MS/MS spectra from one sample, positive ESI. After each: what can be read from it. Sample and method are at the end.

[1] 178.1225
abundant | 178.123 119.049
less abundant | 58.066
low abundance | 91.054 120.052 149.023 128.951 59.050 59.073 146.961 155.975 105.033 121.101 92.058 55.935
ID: Composition C11H16NO+; not identified further. Likely class: Benzene and substituted derivatives. (p = 1.00). tR 3.3 min.
Peak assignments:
58.066 = C3H8N+
59.050 = C3H7O+
91.054 = C7H7+ loss of C4H9NO
119.049 = C8H7O+ loss of C3H9N
178.123 = C11H16NO+ (precursor)
Chance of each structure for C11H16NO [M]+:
(3-formylphenyl)methyl-trimethylazanium, C[N+](C)(C)Cc1cccc(C=O)c1: 0.31
(2-formylphenyl)methyl-trimethylazanium, C[N+](C)(C)Cc1ccccc1C=O: 0.27
trimethyl(phenacyl)azanium, C[N+](C)(C)CC(=O)c1ccccc1: 0.16
(4-formylphenyl)methyl-trimethylazanium, C[N+](C)(C)Cc1ccc(C=O)cc1: 0.04
not listed: 0.22

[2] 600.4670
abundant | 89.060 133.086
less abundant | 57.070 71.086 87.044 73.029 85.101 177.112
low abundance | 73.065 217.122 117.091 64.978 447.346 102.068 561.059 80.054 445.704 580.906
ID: [M+NH4]+ of C30H62O10. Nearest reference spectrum Polidocanol, C(CCCCCC)CCCCCOCCOCCOCCOCCOCCOCCOCCOCCOCCO; the fit is partial, so an isomer is as likely. Chain isomers are possible. Class: Organooxygen compounds. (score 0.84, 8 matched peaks). tR 5.5 min.
Peak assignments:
57.070 = C4H9+
71.086 = C5H11+
73.065 = C4H9O+
85.101 = C6H13+
89.060 = C4H9O2+
117.091 = C6H13O2+
133.086 = C6H13O3+
177.112 = C8H17O4+

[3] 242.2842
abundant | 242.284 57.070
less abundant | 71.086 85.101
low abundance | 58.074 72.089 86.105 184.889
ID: Composition C16H36N+; not identified further. (p = 1.00). tR 5.6 min.
Peak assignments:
57.070 = C4H9+
71.086 = C5H11+
85.101 = C6H13+
242.284 = C16H36N+ (precursor)

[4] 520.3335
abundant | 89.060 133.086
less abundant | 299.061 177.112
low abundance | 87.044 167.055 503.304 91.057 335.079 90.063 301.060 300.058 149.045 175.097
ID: Level 3: C22H46O12 | [M+NH4]+ | undecaethylene glycol or isomer | C(O)COCCOCCOCCOCCOCCOCCOCCOCCOCCOCCO. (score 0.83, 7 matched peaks). tR 2.4 min.
Peak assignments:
87.044 = C4H7O2+
89.060 = C4H9O2+
133.086 = C6H13O3+
175.097 = C8H15O4+
177.112 = C8H17O4+
503.304 = C22H47O12+ loss of NH3

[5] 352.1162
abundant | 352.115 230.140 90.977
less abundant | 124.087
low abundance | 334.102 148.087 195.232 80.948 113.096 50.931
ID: No confident match or formula. tR 4.5 min.

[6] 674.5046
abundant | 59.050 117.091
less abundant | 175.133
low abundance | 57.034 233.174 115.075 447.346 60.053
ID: Best structure, with high confidence: PPG (11), CC(O)COC(C)COC(C)COC(C)COC(C)COC(C)COC(C)COC(C)COC(C)COC(C)COC(C)CO (C33H68O12, [M+NH4]+). Likely class: Organooxygen compounds. (p = 0.94). tR 4.8 min.
Peak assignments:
57.034 = C3H5O+
59.050 = C3H7O+
115.075 = C6H11O2+
117.091 = C6H13O2+
175.133 = C9H19O3+
233.174 = C12H25O4+
Chance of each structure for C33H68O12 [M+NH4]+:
PPG (11), CC(O)COC(C)COC(C)COC(C)COC(C)COC(C)COC(C)COC(C)COC(C)COC(C)COC(C)CO: 0.94
not listed: 0.06

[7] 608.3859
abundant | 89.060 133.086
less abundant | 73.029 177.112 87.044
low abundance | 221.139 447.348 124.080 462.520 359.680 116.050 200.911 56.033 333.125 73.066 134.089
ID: Level 3: C26H54O14 | [M+NH4]+ | HO-PEG13-OH or isomer | C(COCCOCCOCCOCCOCCOCCOCCOCCOCCOCCO)OCCOCCO. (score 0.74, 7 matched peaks). tR 2.5 min.
Peak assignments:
73.066 = C4H9O+
87.044 = C4H7O2+
89.060 = C4H9O2+
133.086 = C6H13O3+
177.112 = C8H17O4+
221.139 = C10H21O5+

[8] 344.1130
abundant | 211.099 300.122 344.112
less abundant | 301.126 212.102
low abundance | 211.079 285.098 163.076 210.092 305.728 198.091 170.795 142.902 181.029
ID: No annotation. tR 1.6 min.

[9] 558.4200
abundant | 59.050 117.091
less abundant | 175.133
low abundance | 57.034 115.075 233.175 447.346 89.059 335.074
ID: Best structure, with high confidence: PPG (9), CC(O)COC(C)COC(C)COC(C)COC(C)COC(C)COC(C)COC(C)COC(C)CO (C27H56O10, [M+NH4]+). Likely class: Organooxygen compounds. (p = 0.97). tR 4.3 min.
Peak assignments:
57.034 = C3H5O+
59.050 = C3H7O+
117.091 = C6H13O2+
175.133 = C9H19O3+
Chance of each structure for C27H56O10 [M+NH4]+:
PPG (9), CC(O)COC(C)COC(C)COC(C)COC(C)COC(C)COC(C)COC(C)COC(C)CO: 0.97
not listed: 0.03

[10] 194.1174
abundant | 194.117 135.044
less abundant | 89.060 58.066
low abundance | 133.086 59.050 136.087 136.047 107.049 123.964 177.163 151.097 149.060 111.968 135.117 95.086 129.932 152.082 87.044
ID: Composition C11H16NO2+; not identified further. (p = 1.00). tR 5.6 min.
Peak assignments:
58.066 = C3H8N+
59.050 = C3H7O+
107.049 = C7H7O+ loss of C4H9NO
135.044 = C8H7O2+ loss of C3H9N
149.060 = C9H9O2+ loss of C2H7N
194.117 = C11H16NO2+ (precursor)
Chance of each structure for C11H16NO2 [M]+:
(4-carboxyphenyl)methyl-trimethylazanium, C[N+](C)(C)Cc1ccc(C(=O)O)cc1: 0.41
not listed: 0.59

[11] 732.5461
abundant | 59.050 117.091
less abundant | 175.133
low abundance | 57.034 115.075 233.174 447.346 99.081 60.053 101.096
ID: Best structure, with high confidence: PPG (12), CC(O)COC(C)COC(C)COC(C)COC(C)COC(C)COC(C)COC(C)COC(C)COC(C)COC(C)COC(C)CO (C36H74O13, [M+NH4]+). Likely class: Organooxygen compounds. (p = 0.95). tR 5.0 min.
Peak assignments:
57.034 = C3H5O+
59.050 = C3H7O+
115.075 = C6H11O2+
117.091 = C6H13O2+
175.133 = C9H19O3+
233.174 = C12H25O4+
Chance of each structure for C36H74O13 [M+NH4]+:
PPG (12), CC(O)COC(C)COC(C)COC(C)COC(C)COC(C)COC(C)COC(C)COC(C)COC(C)COC(C)COC(C)CO: 0.95
not listed: 0.05

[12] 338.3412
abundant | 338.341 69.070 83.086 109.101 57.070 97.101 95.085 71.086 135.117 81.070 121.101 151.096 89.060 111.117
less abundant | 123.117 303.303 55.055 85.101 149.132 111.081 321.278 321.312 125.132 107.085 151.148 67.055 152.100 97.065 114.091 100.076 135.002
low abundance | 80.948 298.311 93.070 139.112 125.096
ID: Tentative: FA 22:1 amide (C22H43NO, [M+H]+). Double-bond position and branching are not determined. Belongs to fatty acid amide. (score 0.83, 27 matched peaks). tR 5.4 min.
Peak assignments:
55.055 = C4H7+
57.070 = C4H9+
67.055 = C5H7+
69.070 = C5H9+
71.086 = C5H11+
81.070 = C6H9+
83.086 = C6H11+
85.101 = C6H13+
93.070 = C7H9+
95.085 = C7H11+
97.065 = C6H9O+
97.101 = C7H13+
100.076 = C5H10NO+
107.085 = C8H11+
109.101 = C8H13+
111.081 = C7H11O+
111.117 = C8H15+
114.091 = C6H12NO+
121.101 = C9H13+
123.117 = C9H15+
125.096 = C8H13O+
125.132 = C9H17+
135.117 = C10H15+
139.112 = C9H15O+
149.132 = C11H17+
338.341 = C22H44NO+ (precursor)

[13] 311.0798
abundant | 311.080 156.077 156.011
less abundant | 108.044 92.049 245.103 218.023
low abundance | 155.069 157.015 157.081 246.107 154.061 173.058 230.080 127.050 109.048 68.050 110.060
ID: [M+H]+ of Sulfadimethoxine (C12H14N4O4S); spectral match. COc1cc(NS(=O)(=O)c2ccc(N)cc2)nc(OC)n1 Could also be Sulfadoxine (COc1ncnc(NS(=O)(=O)c2ccc(N)cc2)c1OC). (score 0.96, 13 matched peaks). tR 3.1 min.
Peak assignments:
92.049 = C6H6N+
108.044 = C6H6NO+
110.060 = C6H8NO+
127.050 = C5H7N2O2+
154.061 = C6H8N3O2+
156.011 = C6H6NO2S+
156.077 = C6H10N3O2+
218.023 = C6H8N3O4S+ loss of C6H7N
245.103 = C12H13N4O2+ loss of H2O2S
311.080 = C12H15N4O4S+ (precursor)

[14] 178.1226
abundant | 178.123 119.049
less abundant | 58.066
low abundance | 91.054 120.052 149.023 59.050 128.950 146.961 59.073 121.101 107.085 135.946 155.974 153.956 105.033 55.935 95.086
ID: Composition C11H16NO+; not identified further. (p = 1.00). tR 3.0 min.
Peak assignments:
58.066 = C3H8N+
59.050 = C3H7O+
91.054 = C7H7+ loss of C4H9NO
119.049 = C8H7O+ loss of C3H9N
178.123 = C11H16NO+ (precursor)
Chance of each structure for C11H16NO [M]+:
(3-formylphenyl)methyl-trimethylazanium, C[N+](C)(C)Cc1cccc(C=O)c1: 0.31
(2-formylphenyl)methyl-trimethylazanium, C[N+](C)(C)Cc1ccccc1C=O: 0.27
trimethyl(phenacyl)azanium, C[N+](C)(C)CC(=O)c1ccccc1: 0.16
(4-formylphenyl)methyl-trimethylazanium, C[N+](C)(C)Cc1ccc(C=O)cc1: 0.04
not listed: 0.22

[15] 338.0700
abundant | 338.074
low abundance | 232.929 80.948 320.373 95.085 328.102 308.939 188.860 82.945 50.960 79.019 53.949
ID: No confident match or formula. tR 4.3 min.

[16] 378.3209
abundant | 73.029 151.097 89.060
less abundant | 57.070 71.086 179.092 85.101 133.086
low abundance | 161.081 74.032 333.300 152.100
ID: Likely formula C20H40O5 ([M+NH4]+, ion C20H44NO5+). (p = 0.97). tR 5.7 min.
Peak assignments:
57.070 = C4H9+
71.086 = C5H11+
73.029 = C3H5O2+
85.101 = C6H13+
151.097 = C6H15O4+
161.081 = C7H13O4+
179.092 = C7H15O5+
Chance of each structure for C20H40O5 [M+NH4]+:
CCCCCCCCCCCCCOCCOCCOCCOC=O (in silico): 0.17
not listed: 0.83

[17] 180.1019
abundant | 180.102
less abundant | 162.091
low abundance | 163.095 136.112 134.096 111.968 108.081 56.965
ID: Composition C10H14NO2+; not identified further. (p = 1.00). tR 2.3 min.
Peak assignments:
108.081 = C7H10N+ loss of C3H4O2
134.096 = C9H12N+ loss of CH2O2
136.112 = C9H14N+ loss of CO2
162.091 = C10H12NO+ loss of H2O
180.102 = C10H14NO2+ (precursor)

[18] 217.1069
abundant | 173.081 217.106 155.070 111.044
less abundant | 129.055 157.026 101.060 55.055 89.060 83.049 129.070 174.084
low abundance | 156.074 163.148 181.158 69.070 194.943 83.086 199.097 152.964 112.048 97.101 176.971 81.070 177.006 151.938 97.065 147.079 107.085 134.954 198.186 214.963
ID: Composition C10H17O5+; not identified further. (p = 0.99). tR 3.5 min.
Peak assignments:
55.055 = C4H7+
83.049 = C5H7O+
89.060 = C4H9O2+
101.060 = C5H9O2+
111.044 = C6H7O2+
129.055 = C6H9O3+ loss of C4H8O2
155.070 = C8H11O3+ loss of C2H6O2
173.081 = C8H13O4+ loss of C2H4O
217.106 = C10H17O5+ (precursor)

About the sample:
Acquired on: Q Exactive
Study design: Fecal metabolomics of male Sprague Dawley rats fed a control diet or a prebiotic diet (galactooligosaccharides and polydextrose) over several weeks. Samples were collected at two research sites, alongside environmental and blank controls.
Material: sulfa drug standard mix (sulfamethazine, sulfamethizole, sulfachloropyridazine, amitriptyline, coumarin 314)
Run type: standard
Study: ONR RatStudy
